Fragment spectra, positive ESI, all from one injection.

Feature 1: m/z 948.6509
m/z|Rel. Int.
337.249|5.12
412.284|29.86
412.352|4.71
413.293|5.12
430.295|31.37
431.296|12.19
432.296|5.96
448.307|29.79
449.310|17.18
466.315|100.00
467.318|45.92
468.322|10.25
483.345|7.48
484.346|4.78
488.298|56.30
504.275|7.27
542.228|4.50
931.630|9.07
Composition C52H90N3O12+; not identified further. This ion alone may not settle the call. Elutes at 5.1 min.
Assigned peaks: 337.249 C19H33N2O3+; 412.284 C26H38NO3+; 412.352 C23H46N3O3+; 413.293 C29H37N2+; 430.295 C26H40NO4+; 432.296 C22H42NO7+; 448.307 C26H42NO5+; 449.310 C23H45O8+; 466.315 C26H44NO6+; 484.346 C23H50NO9+; 931.630 C52H87N2O12+ (NH3 lost)

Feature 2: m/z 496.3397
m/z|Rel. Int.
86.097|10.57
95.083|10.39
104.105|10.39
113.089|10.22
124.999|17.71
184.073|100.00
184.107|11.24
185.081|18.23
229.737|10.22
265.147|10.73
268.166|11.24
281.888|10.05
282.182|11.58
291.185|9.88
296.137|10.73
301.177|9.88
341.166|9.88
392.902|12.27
Composition C24H51NO7P+; not identified further. Elutes at 6.7 min.
Assigned peaks: 86.097 C5H12N+; 124.999 C2H6O4P+; 184.073 C5H15NO4P+; 185.081 C9H13O4+; 268.166 C11H27NO4P+; 282.182 C12H29NO4P+; 301.177 C12H30O6P+

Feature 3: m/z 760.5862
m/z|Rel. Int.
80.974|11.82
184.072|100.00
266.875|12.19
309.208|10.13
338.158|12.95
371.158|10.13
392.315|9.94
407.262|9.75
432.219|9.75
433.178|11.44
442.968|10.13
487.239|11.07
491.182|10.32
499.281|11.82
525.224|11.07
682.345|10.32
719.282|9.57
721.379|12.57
Level 3: PC 34:1 | C42H82NO8P | [M+H]+. Elutes at 7.3 min.
Assigned peaks: 80.974 H2O3P+; 184.072 C5H15NO4P+; 309.208 C21H27NO+•; 392.315 C24H42NO3+

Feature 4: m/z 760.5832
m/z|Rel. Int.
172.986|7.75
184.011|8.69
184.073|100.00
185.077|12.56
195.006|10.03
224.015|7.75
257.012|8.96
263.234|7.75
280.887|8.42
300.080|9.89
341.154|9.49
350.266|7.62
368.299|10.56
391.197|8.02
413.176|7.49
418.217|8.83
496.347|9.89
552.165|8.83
PC 34:1, C42H82NO8P, [M+H]+; phosphatidylcholine by its class-specific fragments. Only the total of carbons and double bonds is known. Elutes at 7.9 min.
Assigned peaks: 184.073 C5H15NO4P+; 195.006 C5H8O6P+

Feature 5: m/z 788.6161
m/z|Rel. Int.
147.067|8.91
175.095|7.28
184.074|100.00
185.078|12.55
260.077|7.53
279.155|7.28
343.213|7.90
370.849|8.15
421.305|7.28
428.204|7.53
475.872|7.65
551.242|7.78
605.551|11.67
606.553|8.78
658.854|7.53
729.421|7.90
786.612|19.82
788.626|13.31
Level 3: PC 36:1 | C44H86NO8P | [M+H]+. Elutes at 8.1 min.
Assigned peaks: 184.074 C5H15NO4P+; 421.305 C22H46O5P+; 605.551 C39H73O4+; 606.553 C35H77NO4P+

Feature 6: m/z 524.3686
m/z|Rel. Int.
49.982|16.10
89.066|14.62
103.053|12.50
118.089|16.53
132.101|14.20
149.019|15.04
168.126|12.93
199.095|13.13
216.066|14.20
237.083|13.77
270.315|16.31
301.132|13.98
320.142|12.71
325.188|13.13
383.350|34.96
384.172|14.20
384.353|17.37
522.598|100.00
LPE 21:0, C26H54NO7P, [M+H]+; lysophosphatidylethanolamine by its class-specific fragments. Elutes at 8.6 min.
Assigned peaks: 132.101 C6H14NO2+; 199.095 C10H15O4+; 270.315 C18H40N+; 383.350 C24H47O3+

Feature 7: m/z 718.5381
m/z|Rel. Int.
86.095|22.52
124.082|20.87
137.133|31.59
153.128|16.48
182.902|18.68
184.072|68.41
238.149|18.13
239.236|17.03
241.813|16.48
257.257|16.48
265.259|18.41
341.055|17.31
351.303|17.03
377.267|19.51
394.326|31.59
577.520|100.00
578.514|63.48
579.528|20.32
Composition C39H77NO8P+; not identified further. Class: Glycerophospholipids. Elutes at 8.6 min.
Assigned peaks: 86.095 C5H12N+; 137.133 C10H17+; 153.128 C10H17O+; 184.072 C5H15NO4P+; 239.236 C16H31O+; 377.267 C23H37O4+; 577.520 C37H69O4+; 578.514 C36H68NO4+

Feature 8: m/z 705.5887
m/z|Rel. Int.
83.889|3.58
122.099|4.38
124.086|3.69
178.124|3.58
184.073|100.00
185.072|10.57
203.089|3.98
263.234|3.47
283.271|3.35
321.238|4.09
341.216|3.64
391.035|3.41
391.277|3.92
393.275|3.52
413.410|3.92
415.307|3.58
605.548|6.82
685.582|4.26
Lipid: SM 34:0;O2 (C39H81N2O6P, [M+H]+). Elutes at 8.9 min.
Assigned peaks: 184.073 C5H15NO4P+

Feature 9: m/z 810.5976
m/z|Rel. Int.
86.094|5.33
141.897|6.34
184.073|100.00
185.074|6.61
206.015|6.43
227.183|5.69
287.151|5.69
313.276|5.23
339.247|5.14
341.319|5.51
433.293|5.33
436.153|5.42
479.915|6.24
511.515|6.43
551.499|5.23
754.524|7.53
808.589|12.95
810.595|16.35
PC 38:4, C46H84NO8P, [M+H]+; phosphatidylcholine by its class-specific fragments. Elutes at 8.9 min.
Assigned peaks: 184.073 C5H15NO4P+; 341.319 C25H41+; 433.293 C26H41O5+; 551.499 C35H67O4+

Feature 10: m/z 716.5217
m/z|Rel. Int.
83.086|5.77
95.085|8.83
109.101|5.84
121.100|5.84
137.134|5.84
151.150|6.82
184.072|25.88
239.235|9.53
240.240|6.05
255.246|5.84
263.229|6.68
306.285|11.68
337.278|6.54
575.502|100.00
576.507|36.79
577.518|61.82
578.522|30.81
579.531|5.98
Composition C39H75NO8P+; not identified further. Class: Glycerophospholipids. Elutes at 9.8 min.
Assigned peaks: 83.086 C6H11+; 95.085 C7H11+; 109.101 C8H13+; 184.072 C5H15NO4P+; 239.235 C16H31O+; 575.502 C37H67O4+; 577.518 C37H69O4+; 579.531 C37H71O4+

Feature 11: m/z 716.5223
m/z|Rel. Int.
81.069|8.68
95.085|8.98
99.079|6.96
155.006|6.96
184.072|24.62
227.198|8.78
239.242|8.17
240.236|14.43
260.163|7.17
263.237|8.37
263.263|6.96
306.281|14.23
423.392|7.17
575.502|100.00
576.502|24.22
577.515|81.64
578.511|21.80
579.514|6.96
Composition C39H75NO8P+; not identified further. Class: Glycerophospholipids. Elutes at 10.3 min.
Assigned peaks: 81.069 C6H9+; 95.085 C7H11+; 99.079 C6H11O+; 184.072 C5H15NO4P+; 260.163 C16H22NO2+; 263.237 C18H31O+; 306.281 C20H36NO+; 575.502 C37H67O4+; 577.515 C37H69O4+; 578.511 C36H68NO4+

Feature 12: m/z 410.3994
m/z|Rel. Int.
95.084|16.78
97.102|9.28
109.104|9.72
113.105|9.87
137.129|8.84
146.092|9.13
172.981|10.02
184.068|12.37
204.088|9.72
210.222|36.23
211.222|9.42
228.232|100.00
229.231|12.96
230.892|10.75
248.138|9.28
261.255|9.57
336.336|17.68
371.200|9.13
Composition C26H52NO2+; not identified further. Elutes at 10.6 min.
Assigned peaks: 97.102 C7H13+; 210.222 C14H28N+; 228.232 C14H30NO+

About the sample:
Sample origin: Pseudomonas aeruginosa
Acquired on: maXis
Sample: treatment: bicarbonate; strain: PACF09
Title: Bicarbonate and Pseudomonas 3D
